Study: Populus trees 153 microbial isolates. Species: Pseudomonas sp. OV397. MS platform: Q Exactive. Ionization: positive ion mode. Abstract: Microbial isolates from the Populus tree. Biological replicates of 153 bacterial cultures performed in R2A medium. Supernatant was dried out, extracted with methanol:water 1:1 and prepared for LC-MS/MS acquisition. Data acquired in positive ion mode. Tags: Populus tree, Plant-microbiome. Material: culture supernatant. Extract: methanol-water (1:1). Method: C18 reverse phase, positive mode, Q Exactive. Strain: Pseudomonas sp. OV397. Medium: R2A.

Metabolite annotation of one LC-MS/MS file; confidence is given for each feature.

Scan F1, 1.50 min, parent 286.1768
mass=286.1765;height=28 "precursor"
mass=269.1497;height=6 "C13H21N2O4+ (loss of NH3)"
mass=268.1661;height=4
mass=244.9516;height=2
mass=240.1349;height=3
mass=229.1552;height=24 "C11H21N2O3+ (loss of C2H3NO)"
mass=223.1444;height=2
mass=215.1393;height=2
mass=212.1479;height=2
mass=211.1445;height=21 "C11H19N2O2+ (loss of C2H5NO2)"
mass=211.1081;height=8 "C10H15N2O3+ (loss of C3H9NO)"
mass=189.1236;height=12 "C8H17N2O3+ (loss of C5H7NO)"
mass=184.1530;height=5
mass=183.1496;height=73 "C10H19N2O+"
mass=175.1192;height=3
mass=173.0924;height=6 "C7H13N2O3+"
mass=171.1132;height=8 "C8H15N2O2+"
mass=169.1337;height=3
mass=156.0849;height=3
mass=156.0771;height=2
mass=155.0818;height=69 "C7H11N2O2+"
mass=155.0454;height=8 "C6H7N2O3+"
mass=143.1182;height=41 "C7H15N2O+"
mass=142.1230;height=4 "C8H16NO+"
mass=141.1024;height=2
mass=132.1022;height=11 "C6H14NO2+"
mass=130.0866;height=2
mass=129.1024;height=11
mass=128.0902;height=3
mass=128.0709;height=3
mass=127.0868;height=81 "C6H11N2O+"
mass=126.0916;height=2
mass=120.0811;height=3
mass=117.0742;height=3
mass=116.0708;height=100 "C5H10NO2+"
mass=110.0714;height=4
Best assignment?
Ion C13H24N3O4+, likely [M+H]+ of C13H23N3O4; structure open. Class: Polypeptides. Estimated probability 0.95.
Structure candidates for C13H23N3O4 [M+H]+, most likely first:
Gly-Pro-Ile, CCC(C)C(NC(=O)C1CCCN1C(=O)CN)C(=O)O, p=20%
Gly-Pro-Leu, CC(C)CC(NC(=O)C1CCCN1C(=O)CN)C(=O)O, p=17%
something else, p=63%

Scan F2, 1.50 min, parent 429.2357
mass=340.1874;height=3
mass=331.2063;height=3
mass=330.2030;height=32 "C15H28N3O5+ (loss of C4H5NO2)"
mass=329.1825;height=6 "C14H25N4O5+"
mass=325.2241;height=2
mass=312.1923;height=6 "C15H26N3O4+"
mass=310.2130;height=8 "C16H28N3O3+"
mass=302.1716;height=9 "C13H24N3O5+"
mass=254.1505;height=4 "C12H20N3O3+"
mass=246.1174;height=7
mass=245.1137;height=100 "C10H17N2O5+"
mass=233.1502;height=6 "C10H21N2O4+"
mass=229.1550;height=4 "C11H21N2O3+"
mass=227.1031;height=3
mass=215.1395;height=6 "C10H19N2O3+"
mass=212.1484;height=3
mass=211.1445;height=36 "C11H19N2O2+"
mass=201.0874;height=6 "C8H13N2O4+"
mass=198.1327;height=2
mass=197.1288;height=37 "C10H17N2O2+"
mass=185.1289;height=3
mass=184.1530;height=3
mass=183.1496;height=37 "C10H19N2O+"
mass=183.1131;height=2
mass=171.0766;height=2
mass=169.1339;height=23 "C9H17N2O+"
mass=157.1339;height=8 "C8H17N2O+"
mass=155.0819;height=4
mass=148.0606;height=3
mass=147.0768;height=2
mass=130.0502;height=2
mass=129.1024;height=13
mass=127.0870;height=3
mass=126.0554;height=2
mass=110.0715;height=4
Identity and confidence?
Ion C19H33N4O7+, likely [M+H]+ of C19H32N4O7; structure open. Estimated probability 0.90.

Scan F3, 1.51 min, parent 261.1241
mass=261.1239;height=100 "precursor"
mass=233.1290;height=11 "C13H17N2O2+ (loss of CO)"
mass=213.0874;height=2
mass=197.1288;height=2
mass=188.1073;height=1 "C12H14NO+ (loss of C2H3NO2)"
mass=167.0818;height=3
mass=155.0818;height=10 "C7H11N2O2+"
mass=154.0739;height=2
mass=150.0587;height=2
mass=147.0443;height=4 "C9H7O2+"
mass=137.0792;height=2
mass=136.0760;height=51 "C8H10NO+"
mass=130.0501;height=1
mass=129.1024;height=2
mass=107.0493;height=8 "C7H7O+"
Best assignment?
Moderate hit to cyclo(tyrosyl-prolyl), O=C1C(Cc2ccc(O)cc2)N=C(O)C2CCCN12; C14H16N2O3 as [M+H]+. The formula is firmer than the structure. Class: Carboxylic acids and derivatives.

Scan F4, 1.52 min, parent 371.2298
mass=371.2301;height=19 "precursor"
mass=354.2395;height=7
mass=353.2183;height=4 "C17H29N4O4+ (loss of H2O)"
mass=325.2235;height=3
mass=314.2074;height=3
mass=258.1452;height=10 "C11H20N3O4+"
mass=254.1504;height=31 "C12H20N3O3+"
mass=240.1347;height=29 "C11H18N3O3+"
mass=226.1555;height=25 "C11H20N3O2+"
mass=225.1244;height=3
mass=223.1447;height=5 "C12H19N2O2+"
mass=222.1242;height=7 "C11H16N3O2+"
mass=217.1552;height=6 "C10H21N2O3+"
mass=197.1288;height=23 "C10H17N2O2+"
mass=195.1495;height=7 "C11H19N2O+"
mass=186.1239;height=6 "C8H16N3O2+"
mass=183.1494;height=4
mass=183.1134;height=4 "C9H15N2O2+"
mass=175.1194;height=3
mass=169.1338;height=11 "C9H17N2O+"
mass=169.0975;height=5 "C8H13N2O2+"
mass=167.1547;height=4
mass=156.0852;height=5
mass=155.0818;height=100 "C7H11N2O2+"
mass=147.1130;height=3
mass=147.0767;height=43 "C5H11N2O3+"
mass=141.1025;height=10 "C7H13N2O+"
mass=130.0867;height=3
mass=130.0501;height=27 "C5H8NO3+"
mass=129.1024;height=43
mass=129.0662;height=3
mass=127.0868;height=55 "C6H11N2O+"
mass=116.0708;height=4 "C5H10NO2+"
mass=110.0715;height=4 "C5H8N3+"
mass=102.0552;height=6 "C4H8NO2+"
mass=101.0712;height=5 "C4H9N2O+"
Identity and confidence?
Ion C17H31N4O5+, likely [M+H]+ of C17H30N4O5; structure open. Class: Polypeptides. Estimated probability 0.98.

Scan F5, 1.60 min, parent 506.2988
mass=506.2986;height=6 "precursor"
mass=408.2324;height=8
mass=407.2299;height=55 "C20H31N4O5+ (loss of C5H9NO)"
mass=391.2358;height=3
mass=336.1562;height=2
mass=311.1806;height=9
mass=310.1768;height=100 "C15H24N3O4+"
mass=294.1819;height=10 "C15H24N3O3+"
mass=261.1240;height=3
mass=245.1137;height=5 "C10H17N2O5+"
mass=243.1346;height=2
mass=233.1292;height=2
mass=217.0827;height=2
mass=215.1396;height=10 "C10H19N2O3+"
mass=214.1277;height=3
mass=213.1238;height=46 "C10H17N2O3+"
mass=197.1289;height=22 "C10H17N2O2+"
mass=195.1132;height=15 "C10H15N2O2+"
mass=171.0768;height=2
mass=169.1340;height=19 "C9H17N2O+"
mass=167.1184;height=2
mass=155.0818;height=3
mass=143.1182;height=2
mass=136.0758;height=3
mass=129.1025;height=16
mass=126.0552;height=8 "C6H8NO2+"
mass=120.0811;height=2
mass=116.0708;height=5 "C5H10NO2+"
mass=110.0714;height=3
What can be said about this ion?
Ion C25H40N5O6+, likely [M+H]+ of C25H39N5O6; structure open. Class: Polypeptides. Estimated probability 0.99.
Structure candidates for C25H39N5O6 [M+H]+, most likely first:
CC(C)C(N)C(=O)N1CCCC1C(=O)N1CCCC1C(=O)N1CCCC1C(=O)N1CCCC1C(=O)O (in silico), p=20%
something else, p=80%

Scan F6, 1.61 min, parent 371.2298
mass=371.2296;height=52 "precursor"
mass=354.2032;height=2
mass=353.2191;height=8 "C17H29N4O4+ (loss of H2O)"
mass=335.2085;height=4
mass=325.2243;height=3
mass=270.1816;height=4
mass=260.1974;height=3
mass=259.1492;height=2
mass=258.1454;height=27 "C11H20N3O4+"
mass=254.1504;height=14 "C12H20N3O3+"
mass=241.1387;height=6
mass=240.1348;height=95 "C11H18N3O3+"
mass=226.1555;height=10 "C11H20N3O2+"
mass=223.1083;height=9 "C11H15N2O3+"
mass=222.1242;height=26 "C11H16N3O2+"
mass=217.1552;height=2
mass=197.1289;height=3
mass=195.1132;height=4
mass=156.0853;height=2
mass=155.0818;height=44 "C7H11N2O2+"
mass=147.0767;height=3
mass=139.0868;height=3
mass=132.1021;height=4 "C6H14NO2+"
mass=130.1059;height=3
mass=129.1024;height=100
mass=127.0868;height=23 "C6H11N2O+"
Best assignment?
Ion C17H31N4O5+, likely [M+H]+ of C17H30N4O5; structure open. Class: Polypeptides. Estimated probability 0.96.

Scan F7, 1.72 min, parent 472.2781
mass=472.2777;height=26 "precursor"
mass=428.2623;height=3
mass=398.2481;height=4
mass=397.2454;height=26 "C19H33N4O5+ (loss of C2H5NO2)"
mass=379.2346;height=5 "C19H31N4O4+ (loss of C2H7NO3)"
mass=375.2245;height=3
mass=370.2537;height=5
mass=369.2503;height=37 "C18H33N4O4+"
mass=351.2389;height=4
mass=300.1923;height=6 "C14H26N3O4+"
mass=299.1802;height=11
mass=298.1767;height=100 "C14H24N3O4+"
mass=288.1917;height=10 "C13H26N3O4+"
mass=284.1611;height=3
mass=281.1696;height=11
mass=280.1661;height=90 "C14H22N3O3+"
mass=270.1818;height=8 "C13H24N3O3+"
mass=252.1711;height=6 "C13H22N3O2+"
mass=245.1133;height=3
mass=229.1550;height=4
mass=213.1601;height=33 "C11H21N2O2+"
mass=211.1080;height=4
mass=201.1237;height=10 "C9H17N2O3+"
mass=197.1288;height=5 "C10H17N2O2+"
mass=186.0957;height=4
mass=185.1651;height=20 "C10H21N2O+"
mass=185.0924;height=76 "C8H13N2O3+"
mass=183.1131;height=3
mass=175.1080;height=19 "C7H15N2O3+"
mass=173.1288;height=4 "C8H17N2O2+"
mass=167.0818;height=52 "C8H11N2O2+"
mass=157.0975;height=14 "C7H13N2O2+"
mass=129.1024;height=22
mass=116.0708;height=4
mass=115.0867;height=3
mass=110.0716;height=4
Identity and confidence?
Ion C21H38N5O7+, likely [M+H]+ of C21H37N5O7; structure open. Estimated probability 0.97.

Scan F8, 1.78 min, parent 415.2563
mass=415.2554;height=50 "precursor"
mass=397.2454;height=8 "C19H33N4O5+ (loss of H2O)"
mass=316.1871;height=7 "C14H26N3O5+ (loss of C5H9NO)"
mass=315.2117;height=8
mass=314.2080;height=63 "C15H28N3O4+"
mass=299.1803;height=10
mass=298.1767;height=90 "C14H24N3O4+"
mass=280.1662;height=14 "C14H22N3O3+"
mass=254.1505;height=5 "C12H20N3O3+"
mass=245.1138;height=17 "C10H17N2O5+"
mass=236.1398;height=3
mass=234.1606;height=3
mass=231.1709;height=3
mass=229.1552;height=7 "C11H21N2O3+"
mass=218.1591;height=4
mass=217.1552;height=55 "C10H21N2O3+"
mass=215.1396;height=4
mass=211.1083;height=3
mass=200.1115;height=8
mass=199.1080;height=100 "C9H15N2O3+"
mass=198.1322;height=5
mass=197.1288;height=66 "C10H17N2O2+"
mass=186.0877;height=15 "C7H12N3O3+"
mass=181.0975;height=3
mass=172.1164;height=4
mass=171.1496;height=4 "C9H19N2O+"
mass=171.1131;height=87 "C8H15N2O2+"
mass=169.1339;height=32 "C9H17N2O+"
mass=169.0610;height=5 "C7H9N2O3+"
mass=155.0818;height=14 "C7H11N2O2+"
mass=153.1026;height=5 "C8H13N2O+"
mass=132.1022;height=3
mass=129.1024;height=11
mass=127.0868;height=7 "C6H11N2O+"
mass=118.0865;height=3
mass=110.0715;height=3
What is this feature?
Ion C19H35N4O6+, likely [M+H]+ of C19H34N4O6; structure open. Class: Polypeptides. Estimated probability 0.99.
Structure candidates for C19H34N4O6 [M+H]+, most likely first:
CC(C)C(NC(=O)C(NC(=O)C1CCCN1C(=O)C(N)C(C)O)C(C)C)C(=O)O (in silico), p=18%
something else, p=82%

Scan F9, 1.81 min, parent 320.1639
mass=320.1609;height=7 "precursor"
mass=223.1086;height=3
mass=217.1343;height=2
mass=207.0803;height=14 "C7H15N2O3S+"
mass=173.1287;height=4
mass=173.0925;height=19 "C7H13N2O3+"
mass=171.1131;height=19
mass=161.0748;height=2 "C6H13N2OS+"
mass=160.1164;height=6
mass=159.1132;height=5
mass=159.0767;height=2 "C6H11N2O3+"
mass=156.0773;height=2
mass=155.0818;height=11
mass=150.0587;height=45 "C5H12NO2S+"
mass=144.1216;height=4
mass=143.1182;height=100 "C7H15N2O+"
mass=133.0320;height=12 "C5H9O2S+"
mass=129.1025;height=11
mass=127.0869;height=6 "C6H11N2O+"
mass=120.0810;height=6
mass=116.0709;height=3 "C5H10NO2+"
mass=110.0715;height=4 "C5H8N3+"
mass=104.0530;height=13 "C4H10NS+"
What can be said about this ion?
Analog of Leu-met (CSCCC(NC(=O)C(N)CC(C)C)C(=O)O); mass difference +57.0215, +C2H3NO. Ion C13H26N3O4S+, neutral C13H25N3O4S. The scaffold is a hypothesis.

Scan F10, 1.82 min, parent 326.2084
mass=326.2081;height=16 "precursor"
mass=230.1587;height=2
mass=229.1552;height=32 "C11H21N2O3+ (loss of C5H7NO)"
mass=212.1481;height=3
mass=211.1445;height=46 "C11H19N2O2+"
mass=184.1529;height=6
mass=183.1496;height=100 "C10H19N2O+"
mass=116.0708;height=21 "C5H10NO2+"
What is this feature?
Ion C16H28N3O4+, likely [M+H]+ of C16H27N3O4; structure open. Estimated probability 0.99.
Structure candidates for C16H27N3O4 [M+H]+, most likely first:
Pro-Ile-Pro, CCC(C)C(NC(=O)C1CCCN1)C(=O)N1CCCC1C(=O)O, p=47%
Pro-Leu-Pro, CC(C)CC(NC(=O)C1CCCN1)C(=O)N1CCCC1C(=O)O, p=14%
something else, p=39%

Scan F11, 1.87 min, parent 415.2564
mass=415.2556;height=50 "precursor"
mass=408.7112;height=6
mass=408.2101;height=8
mass=400.1983;height=6
mass=399.6975;height=7
mass=397.2451;height=8 "C19H33N4O5+ (loss of H2O)"
mass=316.1871;height=9 "C14H26N3O5+ (loss of C5H9NO)"
mass=315.2118;height=7
mass=314.2080;height=55 "C15H28N3O4+"
mass=299.1809;height=10
mass=298.1768;height=86 "C14H24N3O4+"
mass=284.1247;height=9 "C12H18N3O5+"
mass=280.1660;height=15 "C14H22N3O3+"
mass=254.1502;height=6 "C12H20N3O3+"
mass=245.1138;height=10 "C10H17N2O5+"
mass=229.1552;height=12 "C11H21N2O3+"
mass=227.1036;height=6 "C10H15N2O4+"
mass=217.1552;height=51 "C10H21N2O3+"
mass=215.1397;height=5 "C10H19N2O3+"
mass=200.1116;height=7
mass=199.1080;height=100 "C9H15N2O3+"
mass=197.1288;height=62 "C10H17N2O2+"
mass=186.0876;height=9 "C7H12N3O3+"
mass=181.0974;height=5 "C9H13N2O2+"
mass=175.1193;height=10 "C6H15N4O2+"
mass=171.1131;height=80 "C8H15N2O2+"
mass=169.1339;height=32 "C9H17N2O+"
mass=157.0976;height=6 "C7H13N2O2+"
mass=156.0771;height=5 "C6H10N3O2+"
mass=155.0818;height=22 "C7H11N2O2+"
mass=153.1026;height=5 "C8H13N2O+"
mass=143.1182;height=14 "C7H15N2O+"
mass=129.1025;height=44
mass=127.0869;height=15 "C6H11N2O+"
mass=116.0708;height=11 "C5H10NO2+"
mass=110.0715;height=5 "C5H8N3+"
What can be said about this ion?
Ion C19H35N4O6+, likely [M+H]+ of C19H34N4O6; structure open. Class: Polypeptides. Estimated probability 0.98.

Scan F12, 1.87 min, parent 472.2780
mass=472.2784;height=19 "precursor"
mass=397.2456;height=21 "C19H33N4O5+ (loss of C2H5NO2)"
mass=369.2504;height=32 "C18H33N4O4+"
mass=300.1924;height=5 "C14H26N3O4+"
mass=299.1805;height=13
mass=298.1768;height=100 "C14H24N3O4+"
mass=288.1913;height=7 "C13H26N3O4+"
mass=281.1699;height=11
mass=280.1662;height=92 "C14H22N3O3+"
mass=270.1821;height=6 "C13H24N3O3+"
mass=252.1714;height=6 "C13H22N3O2+"
mass=246.1455;height=18 "C10H20N3O4+"
mass=246.1175;height=5
mass=245.1139;height=20 "C10H17N2O5+"
mass=231.1138;height=5 "C13H15N2O2+"
mass=229.1550;height=7 "C11H21N2O3+"
mass=227.1760;height=12 "C12H23N2O2+"
mass=215.1395;height=5 "C10H19N2O3+"
mass=213.1602;height=26 "C11H21N2O2+"
mass=201.1238;height=8 "C9H17N2O3+"
mass=199.1809;height=8 "C11H23N2O+"
mass=197.1289;height=8 "C10H17N2O2+"
mass=186.0959;height=5
mass=185.1652;height=17 "C10H21N2O+"
mass=185.0925;height=72 "C8H13N2O3+"
mass=175.1082;height=19 "C7H15N2O3+"
mass=173.1288;height=6 "C8H17N2O2+"
mass=167.0819;height=56 "C8H11N2O2+"
mass=157.0976;height=13 "C7H13N2O2+"
mass=156.0772;height=5 "C6H10N3O2+"
mass=155.0819;height=5 "C7H11N2O2+"
mass=147.0767;height=13 "C5H11N2O3+"
mass=130.0502;height=5 "C5H8NO3+"
mass=129.1025;height=28
mass=116.0708;height=5 "C5H10NO2+"
mass=110.0715;height=6 "C5H8N3+"
Identity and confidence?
Ion C21H38N5O7+, likely [M+H]+ of C21H37N5O7; structure open. Estimated probability 0.96.

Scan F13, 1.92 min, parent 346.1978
mass=346.1976;height=2 "precursor"
mass=282.1817;height=5 "C14H24N3O3+ (loss of CH2O2 + H2O)"
mass=249.1229;height=3
mass=247.1291;height=3
mass=234.1172;height=5
mass=233.1137;height=87 "C9H17N2O5+"
mass=230.1223;height=8
mass=229.1188;height=100 "C10H17N2O4+"
mass=228.1349;height=2
mass=215.1032;height=17 "C9H15N2O4+"
mass=214.1189;height=5 "C9H16N3O3+"
mass=202.1272;height=6
mass=201.1237;height=94 "C9H17N2O3+"
mass=198.0763;height=6 "C9H12NO4+"
mass=197.0926;height=2
mass=188.1115;height=2
mass=187.1080;height=43 "C8H15N2O3+"
mass=186.1240;height=6 "C8H16N3O2+"
mass=184.1163;height=3
mass=183.1132;height=49 "C9H15N2O2+"
mass=173.0925;height=3
mass=169.0975;height=6 "C8H13N2O2+"
mass=157.1339;height=11 "C8H17N2O+"
mass=156.1022;height=2
mass=141.1026;height=3
mass=136.0758;height=2
mass=132.1021;height=5 "C6H14NO2+"
mass=130.0500;height=2
mass=129.1024;height=11
mass=127.0868;height=6 "C6H11N2O+"
mass=120.0809;height=4
mass=118.0865;height=19 "C5H12NO2+"
mass=116.0708;height=3
mass=110.0715;height=5 "C5H8N3+"
Identity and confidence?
Ion C15H28N3O6+, likely [M+H]+ of C15H27N3O6; structure open. Estimated probability 1.00.

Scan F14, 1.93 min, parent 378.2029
mass=378.2027;height=14 "precursor"
mass=297.0538;height=14
mass=280.1381;height=9
mass=279.1345;height=82 "C14H19N2O4+ (loss of C5H9NO)"
mass=266.0753;height=7
mass=261.1238;height=15 "C14H17N2O3+"
mass=233.1290;height=27 "C13H17N2O2+"
mass=231.0980;height=2
mass=229.1187;height=4
mass=216.1431;height=6
mass=215.1395;height=100 "C10H19N2O3+"
mass=213.0872;height=3
mass=202.1270;height=3
mass=201.1237;height=41 "C9H17N2O3+"
mass=197.1288;height=13 "C10H17N2O2+"
mass=183.1131;height=4 "C9H15N2O2+"
mass=182.0814;height=4
mass=175.1194;height=2
mass=169.1339;height=17 "C9H17N2O+"
mass=158.0967;height=2
mass=156.0771;height=3
mass=155.0818;height=11 "C7H11N2O2+"
mass=150.0587;height=7
mass=141.1024;height=2
mass=136.0759;height=21 "C8H10NO+"
mass=133.0320;height=2
mass=129.1024;height=10
mass=127.0868;height=13 "C6H11N2O+"
mass=126.0553;height=2
mass=120.0810;height=8
mass=116.0708;height=4
mass=110.0714;height=5 "C5H8N3+"
mass=104.0531;height=2
Best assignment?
Ion C19H28N3O5+, likely [M+H]+ of C19H27N3O5; structure open. Estimated probability 0.99.

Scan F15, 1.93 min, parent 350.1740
mass=350.1705;height=3
mass=287.0914;height=8
mass=263.1395;height=11 "C14H19N2O3+ (loss of H9NO2S)"
mass=253.1189;height=3
mass=251.1372;height=28
mass=249.1267;height=2
mass=237.1214;height=6
mass=233.1268;height=2
mass=221.0957;height=4
mass=201.1237;height=21 "C9H17N2O3+"
mass=185.0924;height=12 "C8H13N2O3+"
mass=174.1322;height=5
mass=173.1288;height=100 "C8H17N2O2+"
mass=166.0866;height=5 "C9H12NO2+"
mass=164.0685;height=6
mass=157.0975;height=17 "C7H13N2O2+"
mass=157.0764;height=2
mass=150.0587;height=8 "C5H12NO2S+"
mass=140.0684;height=7
mass=136.0759;height=3
mass=133.0320;height=3
mass=129.1024;height=15
mass=128.1074;height=3
mass=120.0810;height=11
mass=116.0708;height=5 "C5H10NO2+"
mass=110.0715;height=4
mass=104.0530;height=2
mass=101.0711;height=4 "C4H9N2O+"
What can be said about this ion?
Ion C14H28N3O5S+, likely [M+H]+ of C14H27N3O5S; structure open. Class: Carboxylic acids and derivatives. Estimated probability 0.96.

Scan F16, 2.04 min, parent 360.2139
mass=343.1296;height=5
mass=247.1293;height=5 "C10H19N2O5+"
mass=247.1116;height=28
mass=245.1290;height=11 "C14H17N2O2+"
mass=244.1384;height=4
mass=243.1345;height=34 "C11H19N2O4+"
mass=229.1189;height=25 "C10H17N2O4+"
mass=228.1348;height=4 "C10H18N3O3+"
mass=225.1240;height=7 "C11H17N2O3+"
mass=217.1341;height=18 "C13H17N2O+"
mass=216.1431;height=8
mass=215.1396;height=100 "C10H19N2O3+"
mass=213.1238;height=22 "C10H17N2O3+"
mass=211.1446;height=4
mass=211.1082;height=7 "C10H15N2O3+"
mass=201.1237;height=17 "C9H17N2O3+"
mass=198.1324;height=4
mass=197.1288;height=45 "C10H17N2O2+"
mass=196.0760;height=3
mass=189.1237;height=5 "C8H17N2O3+"
mass=185.1651;height=5 "C10H21N2O+"
mass=185.1078;height=5 "C12H13N2+"
mass=185.0561;height=5 "C7H9N2O4+"
mass=183.1495;height=8 "C10H19N2O+"
mass=183.1132;height=22 "C9H15N2O2+"
mass=158.0968;height=31 "C11H12N+"
mass=148.0608;height=4
mass=143.1182;height=4
mass=132.1021;height=18 "C6H14NO2+"
mass=129.1025;height=15
mass=129.0661;height=7 "C5H9N2O2+"
mass=120.0810;height=9
mass=118.0865;height=40 "C5H12NO2+"
mass=116.0708;height=6 "C5H10NO2+"
mass=110.0716;height=4
mass=102.0552;height=6 "C4H8NO2+"
What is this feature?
Ion C16H30N3O6+, likely [M+H]+ of C16H29N3O6; structure open. Estimated probability 0.99.

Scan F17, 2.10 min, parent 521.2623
mass=521.2621;height=61 "precursor"
mass=503.2513;height=5 "C25H35N4O7+ (loss of H2O)"
mass=477.2807;height=5
mass=477.2466;height=15 "C24H35N3O7+•"
mass=374.2080;height=20 "C20H28N3O4+"
mass=359.2015;height=12
mass=358.1981;height=96 "C16H28N3O6+"
mass=310.1768;height=8 "C15H24N3O4+"
mass=279.1346;height=26 "C14H19N2O4+"
mass=263.1396;height=12 "C14H19N2O3+"
mass=262.1276;height=8
mass=261.1449;height=38 "C11H21N2O5+"
mass=261.1240;height=100 "C14H17N2O3+"
mass=234.1323;height=6
mass=233.1290;height=78 "C13H17N2O2+"
mass=229.1555;height=8 "C11H21N2O3+"
mass=213.1239;height=6 "C10H17N2O3+"
mass=211.1446;height=69 "C11H19N2O2+"
mass=211.1083;height=5 "C10H15N2O3+"
mass=183.1496;height=69 "C10H19N2O+"
mass=183.1133;height=5 "C9H15N2O2+"
mass=182.0818;height=6 "C9H12NO3+"
mass=175.1190;height=6 "C6H15N4O2+"
mass=155.0817;height=7 "C7H11N2O2+"
mass=148.0607;height=18 "C5H10NO4+"
mass=147.1131;height=6 "C6H15N2O2+"
mass=147.0770;height=6 "C5H11N2O3+"
mass=141.1028;height=5 "C7H13N2O+"
mass=136.0760;height=53 "C8H10NO+"
mass=130.0501;height=10 "C5H8NO3+"
mass=129.1025;height=57
mass=127.0868;height=6 "C6H11N2O+"
mass=120.0810;height=10
mass=116.0707;height=11 "C5H10NO2+"
mass=110.0715;height=16 "C5H8N3+"
mass=102.0552;height=8 "C4H8NO2+"
Identity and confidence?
Ion C25H37N4O8+, likely [M+H]+ of C25H36N4O8; structure open. Class: Polypeptides. Estimated probability 0.99.

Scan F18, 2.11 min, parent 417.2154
mass=417.2175;height=6 "precursor"
mass=400.1506;height=3
mass=342.1852;height=8 "C16H28N3O3S+ (loss of C2H5NO2)"
mass=320.1637;height=7 "C13H26N3O4S+ (loss of C5H7NO)"
mass=245.1321;height=12 "C11H21N2O2S+"
mass=243.1345;height=2
mass=231.1710;height=2
mass=231.0981;height=12 "C9H15N2O5+"
mass=230.1046;height=5
mass=229.1011;height=100
mass=217.1367;height=13 "C10H21N2OS+"
mass=212.1030;height=3
mass=202.1097;height=5
mass=201.1059;height=92 "C9H17N2OS+"
mass=197.1288;height=3
mass=189.1237;height=20 "C8H17N2O3+"
mass=187.0717;height=5 "C7H11N2O4+"
mass=183.1501;height=2
mass=173.0924;height=18 "C7H13N2O3+"
mass=171.1132;height=2
mass=170.0604;height=12
mass=159.0919;height=4
mass=156.0772;height=2
mass=154.1059;height=3
mass=153.1025;height=59 "C8H13N2O+"
mass=143.1181;height=2
mass=132.1022;height=4
mass=130.0654;height=4
mass=129.1024;height=7
mass=128.1071;height=2
mass=120.0810;height=3
mass=116.0707;height=3
mass=110.0715;height=4
Identity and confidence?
Ion C18H33N4O5S+, likely [M+H]+ of C18H32N4O5S; structure open. Estimated probability 0.91.
